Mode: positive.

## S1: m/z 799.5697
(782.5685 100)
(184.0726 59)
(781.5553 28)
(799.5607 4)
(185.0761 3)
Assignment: Not annotated.

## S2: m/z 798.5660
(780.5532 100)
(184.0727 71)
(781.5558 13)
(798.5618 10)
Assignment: [M+H]+ of PC 36:4;O, C44H80NO9P. Confidence 0.92.
Assigned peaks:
  798.5618: C44H81NO9P+ precursor
  780.5532: C44H79NO8P+ (loss of H2O)
  184.0727: C5H15NO4P+

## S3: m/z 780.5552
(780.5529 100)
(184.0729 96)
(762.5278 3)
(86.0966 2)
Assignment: Ion C44H79NO8P+, likely [M+H]+ of C44H78NO8P; structure open. Confidence 1.00.
Assigned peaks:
  780.5529: C44H79NO8P+ precursor
  184.0729: C5H15NO4P+

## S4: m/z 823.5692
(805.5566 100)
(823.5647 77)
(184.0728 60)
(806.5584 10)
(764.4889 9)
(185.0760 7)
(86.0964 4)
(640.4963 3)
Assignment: Not annotated.

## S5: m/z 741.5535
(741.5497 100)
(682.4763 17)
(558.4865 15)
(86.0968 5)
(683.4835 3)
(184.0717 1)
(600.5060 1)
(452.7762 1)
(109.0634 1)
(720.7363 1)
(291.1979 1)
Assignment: Ion C39H79N2NaO7P+, likely [M+Na]+ of C39H79N2O7P; structure open. Confidence 0.93.
Assigned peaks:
  741.5497: C39H79N2NaO7P+ precursor
  682.4763: C36H70NNaO7P+ (loss of C3H9N)
  86.0968: C5H12N+

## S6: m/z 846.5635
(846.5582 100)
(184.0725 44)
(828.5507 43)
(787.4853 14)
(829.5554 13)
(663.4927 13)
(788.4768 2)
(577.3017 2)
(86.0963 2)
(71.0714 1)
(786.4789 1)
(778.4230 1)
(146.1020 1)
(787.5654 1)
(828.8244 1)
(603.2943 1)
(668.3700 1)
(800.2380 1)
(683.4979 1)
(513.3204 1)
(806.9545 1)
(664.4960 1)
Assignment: Not annotated.

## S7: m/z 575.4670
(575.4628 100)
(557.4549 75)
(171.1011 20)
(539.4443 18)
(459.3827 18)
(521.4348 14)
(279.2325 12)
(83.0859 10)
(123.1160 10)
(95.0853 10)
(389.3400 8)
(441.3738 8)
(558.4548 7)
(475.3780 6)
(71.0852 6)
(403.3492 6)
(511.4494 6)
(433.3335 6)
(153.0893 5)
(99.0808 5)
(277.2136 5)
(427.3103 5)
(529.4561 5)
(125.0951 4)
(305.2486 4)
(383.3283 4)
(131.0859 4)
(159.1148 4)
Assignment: The ion is C36H63O5+. Confidence 0.95.
Assigned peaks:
  575.4628: C36H63O5+ precursor
  557.4549: C36H61O4+ (loss of H2O)
  539.4443: C36H59O3+ (loss of 2 H2O)
  521.4348: C36H57O2+ (loss of 3 H2O)
  511.4494: C35H59O2+ (loss of CH2O2 + H2O)
  475.3780: C30H51O4+ (loss of C6H12O)
  459.3827: C30H51O3+ (loss of C6H12O2)
  389.3400: C26H45O2+ (loss of C10H18O3)
  383.3283: C27H43O+ (loss of C9H20O4)
  171.1011: C9H15O3+
  131.0859: C10H11+
  125.0951: C8H13O+
  123.1160: C9H15+
  99.0808: C6H11O+
  95.0853: C7H11+
  83.0859: C6H11+
  71.0852: C5H11+

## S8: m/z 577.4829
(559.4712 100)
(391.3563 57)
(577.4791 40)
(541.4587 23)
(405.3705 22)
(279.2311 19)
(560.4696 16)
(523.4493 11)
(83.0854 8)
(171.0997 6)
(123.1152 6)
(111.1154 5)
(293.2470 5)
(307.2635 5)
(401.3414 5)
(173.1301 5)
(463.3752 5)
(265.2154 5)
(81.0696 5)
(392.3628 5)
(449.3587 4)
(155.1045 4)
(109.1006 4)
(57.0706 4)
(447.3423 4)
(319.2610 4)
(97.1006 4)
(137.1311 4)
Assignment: Best ion formula, uncertain: C36H65O5+. Confidence 0.56.
Assigned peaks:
  577.4791: C36H65O5+ precursor
  559.4712: C36H63O4+ (loss of H2O)
  541.4587: C36H61O3+ (loss of 2 H2O)
  523.4493: C36H59O2+ (loss of 3 H2O)
  463.3752: C29H51O4+ (loss of C7H14O)
  405.3705: C27H49O2+ (loss of C9H16O3)
  401.3414: C27H45O2+ (loss of C9H20O3)
  391.3563: C26H47O2+ (loss of C10H18O3)
  307.2635: C20H35O2+
  293.2470: C19H33O2+
  279.2311: C18H31O2+
  265.2154: C17H29O2+
  109.1006: C8H13+
  83.0854: C6H11+
  81.0696: C6H9+
  57.0706: C4H9+

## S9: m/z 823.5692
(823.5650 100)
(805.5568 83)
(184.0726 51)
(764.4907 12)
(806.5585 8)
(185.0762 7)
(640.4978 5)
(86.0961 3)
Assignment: No annotation.

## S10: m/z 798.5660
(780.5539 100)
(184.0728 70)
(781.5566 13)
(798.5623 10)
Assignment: [M+H]+ of PC 36:4;O, C44H80NO9P. Confidence 0.92.
Assigned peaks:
  798.5623: C44H81NO9P+ precursor
  780.5539: C44H79NO8P+ (loss of H2O)
  184.0728: C5H15NO4P+

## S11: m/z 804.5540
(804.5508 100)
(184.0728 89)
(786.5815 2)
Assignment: Lipid: PC 38:7 (C46H78NO8P, [M+H]+).
Assigned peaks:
  804.5508: C46H79NO8P+ precursor
  184.0728: C5H15NO4P+

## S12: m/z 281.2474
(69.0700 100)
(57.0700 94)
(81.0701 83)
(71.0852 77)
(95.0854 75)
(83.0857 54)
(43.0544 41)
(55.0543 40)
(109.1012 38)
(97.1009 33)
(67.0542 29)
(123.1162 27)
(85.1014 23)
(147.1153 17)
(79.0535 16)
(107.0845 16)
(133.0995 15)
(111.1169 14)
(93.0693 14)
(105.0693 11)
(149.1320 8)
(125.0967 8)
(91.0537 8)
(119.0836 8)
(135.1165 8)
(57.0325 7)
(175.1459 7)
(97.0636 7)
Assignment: The ion is C18H33O2+. Class: Fatty Acyls. Confidence 1.00.
Possible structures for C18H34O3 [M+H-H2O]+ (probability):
  10-Oxooctadecanoic acid, CCCCCCCCC(=O)CCCCCCCCC(=O)O (30%)
  FA 18:1+1O, CCCCCCCCC1OC1CCCCCCCC(=O)O (3%)
  something else (67%)
Assigned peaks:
  149.1320: C11H17+ (loss of C7H16O2)
  135.1165: C10H15+ (loss of C8H18O2)
  125.0967: C8H13O+ (loss of C10H20O)
  123.1162: C9H15+ (loss of C9H18O2)
  111.1169: C8H15+ (loss of C10H18O2)
  109.1012: C8H13+ (loss of C10H20O2)
  107.0845: C8H11+ (loss of C10H22O2)
  105.0693: C8H9+ (loss of C10H24O2)
  97.1009: C7H13+ (loss of C11H20O2)
  97.0636: C6H9O+ (loss of C12H24O)
  95.0854: C7H11+ (loss of C11H22O2)
  93.0693: C7H9+ (loss of C11H24O2)
  91.0537: C7H7+ (loss of C11H26O2)
  85.1014: C6H13+ (loss of C12H20O2)
  83.0857: C6H11+ (loss of C12H22O2)
  81.0701: C6H9+
  79.0535: C6H7+
  71.0852: C5H11+
  69.0700: C5H9+
  67.0542: C5H7+
  57.0700: C4H9+
  57.0325: C3H5O+
  55.0543: C4H7+
  43.0544: C3H7+

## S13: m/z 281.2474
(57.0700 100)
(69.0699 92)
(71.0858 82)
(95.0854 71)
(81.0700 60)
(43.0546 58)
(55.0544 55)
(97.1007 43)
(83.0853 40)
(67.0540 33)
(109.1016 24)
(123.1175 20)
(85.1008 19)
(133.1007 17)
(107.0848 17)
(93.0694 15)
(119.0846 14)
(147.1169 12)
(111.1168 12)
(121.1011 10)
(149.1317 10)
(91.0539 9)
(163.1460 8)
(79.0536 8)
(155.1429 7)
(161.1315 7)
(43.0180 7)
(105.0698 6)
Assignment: The ion is C18H33O2+. Class: Fatty Acyls. Confidence 1.00.
Possible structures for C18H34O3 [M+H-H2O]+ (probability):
  10-Oxooctadecanoic acid, CCCCCCCCC(=O)CCCCCCCCC(=O)O (30%)
  FA 18:1+1O, CCCCCCCCC1OC1CCCCCCCC(=O)O (3%)
  something else (67%)
Assigned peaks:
  155.1429: C10H19O+ (loss of C8H14O)
  149.1317: C11H17+ (loss of C7H16O2)
  147.1169: C11H15+ (loss of C7H18O2)
  133.1007: C10H13+ (loss of C8H20O2)
  123.1175: C9H15+ (loss of C9H18O2)
  121.1011: C9H13+ (loss of C9H20O2)
  119.0846: C9H11+ (loss of C9H22O2)
  111.1168: C8H15+ (loss of C10H18O2)
  109.1016: C8H13+ (loss of C10H20O2)
  107.0848: C8H11+ (loss of C10H22O2)
  105.0698: C8H9+ (loss of C10H24O2)
  97.1007: C7H13+ (loss of C11H20O2)
  95.0854: C7H11+ (loss of C11H22O2)
  93.0694: C7H9+ (loss of C11H24O2)
  91.0539: C7H7+ (loss of C11H26O2)
  85.1008: C6H13+ (loss of C12H20O2)
  83.0853: C6H11+ (loss of C12H22O2)
  81.0700: C6H9+
  79.0536: C6H7+
  71.0858: C5H11+
  69.0699: C5H9+
  67.0540: C5H7+
  57.0700: C4H9+
  55.0544: C4H7+
  43.0546: C3H7+
  43.0180: C2H3O+

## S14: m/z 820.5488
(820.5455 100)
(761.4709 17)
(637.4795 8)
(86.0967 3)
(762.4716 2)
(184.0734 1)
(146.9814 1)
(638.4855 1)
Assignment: Ion C44H80NNaO9P+, likely [M+Na]+ of C44H80NO9P; structure open. Class: Glycerophospholipids. Confidence 0.94.
Assigned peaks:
  820.5455: C44H80NNaO9P+ precursor
  761.4709: C41H71NaO9P+ (loss of C3H9N)
  86.0967: C5H12N+

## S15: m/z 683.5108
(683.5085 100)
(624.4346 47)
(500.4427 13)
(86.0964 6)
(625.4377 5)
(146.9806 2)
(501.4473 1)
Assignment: Ion C36H73N2NaO6P+, likely [M+Na]+ of C36H73N2O6P; structure open. Class: Sphingolipids. Confidence 0.94.
Assigned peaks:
  683.5085: C36H73N2NaO6P+ precursor
  624.4346: C33H64NNaO6P+ (loss of C3H9N)
  500.4427: C31H59NNaO2+ (loss of C5H14NO4P)
  86.0964: C5H12N+

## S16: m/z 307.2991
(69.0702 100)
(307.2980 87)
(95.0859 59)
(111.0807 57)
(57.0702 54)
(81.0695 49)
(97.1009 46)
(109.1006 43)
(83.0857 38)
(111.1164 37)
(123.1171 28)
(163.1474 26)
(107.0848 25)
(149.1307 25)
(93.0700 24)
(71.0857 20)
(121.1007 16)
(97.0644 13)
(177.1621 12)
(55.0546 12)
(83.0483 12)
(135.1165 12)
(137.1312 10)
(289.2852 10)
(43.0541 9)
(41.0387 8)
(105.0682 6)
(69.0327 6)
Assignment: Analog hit: FA 18:1 | [M+H-H2O]+ | delta +42.0470 | +C3H6. 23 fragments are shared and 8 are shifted. That gives C21H39O+. Suggests C3H6 more (longer chain). The formula is firmer than the structure.
Assigned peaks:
  307.2980: C21H39O+ precursor
  163.1474: C12H19+ (loss of C9H20O)
  137.1312: C10H17+ (loss of C11H22O)
  135.1165: C10H15+ (loss of C11H24O)
  123.1171: C9H15+ (loss of C12H24O)
  121.1007: C9H13+ (loss of C12H26O)
  111.1164: C8H15+ (loss of C13H24O)
  111.0807: C7H11O+ (loss of C14H28)
  109.1006: C8H13+ (loss of C13H26O)
  107.0848: C8H11+
  97.1009: C7H13+
  97.0644: C6H9O+
  95.0859: C7H11+
  93.0700: C7H9+
  83.0857: C6H11+
  83.0483: C5H7O+
  81.0695: C6H9+
  71.0857: C5H11+
  69.0702: C5H9+
  57.0702: C4H9+
  55.0546: C4H7+

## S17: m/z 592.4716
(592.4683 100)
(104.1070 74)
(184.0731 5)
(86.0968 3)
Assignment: [M+H]+ of LPC O-24:1, C32H66NO6P. Confidence 0.95.
Assigned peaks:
  592.4683: C32H67NO6P+ precursor
  184.0731: C5H15NO4P+
  104.1070: C5H14NO+
  86.0968: C5H12N+

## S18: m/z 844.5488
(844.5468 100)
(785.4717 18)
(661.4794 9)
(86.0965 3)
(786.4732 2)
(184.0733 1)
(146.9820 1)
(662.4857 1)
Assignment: [M+Na]+ of PC 38:6;O, C46H80NO9P. Confidence 0.94.
Assigned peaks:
  844.5468: C46H80NNaO9P+ precursor
  785.4717: C43H71NaO9P+ (loss of C3H9N)
  86.0965: C5H12N+

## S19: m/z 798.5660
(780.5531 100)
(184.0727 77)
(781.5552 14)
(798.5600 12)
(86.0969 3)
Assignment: [M+H]+ of PC 36:4;O, C44H80NO9P. Confidence 0.93.
Assigned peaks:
  798.5600: C44H81NO9P+ precursor
  780.5531: C44H79NO8P+ (loss of H2O)
  184.0727: C5H15NO4P+

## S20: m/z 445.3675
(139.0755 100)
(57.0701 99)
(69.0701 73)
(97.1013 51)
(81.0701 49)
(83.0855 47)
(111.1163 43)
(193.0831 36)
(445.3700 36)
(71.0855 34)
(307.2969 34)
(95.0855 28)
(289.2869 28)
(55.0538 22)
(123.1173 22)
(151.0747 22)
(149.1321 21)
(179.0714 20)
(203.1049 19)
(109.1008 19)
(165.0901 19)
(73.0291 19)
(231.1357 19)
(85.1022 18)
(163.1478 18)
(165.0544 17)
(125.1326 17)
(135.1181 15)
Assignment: The ion is C29H49O3+. Confidence 0.98.
Assigned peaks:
  445.3700: C29H49O3+ precursor
  165.0901: C10H13O2+
  165.0544: C9H9O3+
  163.1478: C12H19+
  151.0747: C9H11O2+
  149.1321: C11H17+
  139.0755: C8H11O2+
  125.1326: C9H17+
  123.1173: C9H15+
  111.1163: C8H15+
  109.1008: C8H13+
  97.1013: C7H13+
  95.0855: C7H11+
  83.0855: C6H11+
  81.0701: C6H9+
  73.0291: C3H5O2+
  71.0855: C5H11+
  69.0701: C5H9+
  57.0701: C4H9+
  55.0538: C4H7+

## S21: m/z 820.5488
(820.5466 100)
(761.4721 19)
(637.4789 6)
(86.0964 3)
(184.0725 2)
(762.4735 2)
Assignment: Ion C44H80NNaO9P+, likely [M+Na]+ of C44H80NO9P; structure open. Class: Glycerophospholipids. Confidence 0.94.
Assigned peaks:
  820.5466: C44H80NNaO9P+ precursor
  761.4721: C41H71NaO9P+ (loss of C3H9N)
  86.0964: C5H12N+

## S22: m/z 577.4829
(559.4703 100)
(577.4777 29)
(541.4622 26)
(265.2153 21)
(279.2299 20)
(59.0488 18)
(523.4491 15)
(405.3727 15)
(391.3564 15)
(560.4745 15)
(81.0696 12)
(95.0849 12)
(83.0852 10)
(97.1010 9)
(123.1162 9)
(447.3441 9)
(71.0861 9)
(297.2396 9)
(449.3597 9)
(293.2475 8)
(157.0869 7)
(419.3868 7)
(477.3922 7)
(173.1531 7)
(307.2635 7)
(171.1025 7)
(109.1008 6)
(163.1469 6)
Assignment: Best ion formula, uncertain: C36H65O5+. Confidence 0.87.
Assigned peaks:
  577.4777: C36H65O5+ precursor
  559.4703: C36H63O4+ (loss of H2O)
  541.4622: C36H61O3+ (loss of 2 H2O)
  523.4491: C36H59O2+ (loss of 3 H2O)
  477.3922: C30H53O4+ (loss of C6H12O)
  449.3597: C28H49O4+ (loss of C8H16O)
  447.3441: C28H47O4+ (loss of C8H18O)
  419.3868: C28H51O2+ (loss of C8H14O3)
  405.3727: C27H49O2+ (loss of C9H16O3)
  391.3564: C26H47O2+ (loss of C10H18O3)
  307.2635: C20H35O2+
  293.2475: C19H33O2+
  265.2153: C17H29O2+
  173.1531: C10H21O2+
  163.1469: C12H19+
  123.1162: C9H15+
  109.1008: C8H13+
  97.1010: C7H13+
  95.0849: C7H11+
  83.0852: C6H11+
  81.0696: C6H9+
  71.0861: C5H11+
  59.0488: C3H7O+

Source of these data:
Sample origin: Homo sapiens
Acquired on: 6545 Q-TOF LC/MS
Title: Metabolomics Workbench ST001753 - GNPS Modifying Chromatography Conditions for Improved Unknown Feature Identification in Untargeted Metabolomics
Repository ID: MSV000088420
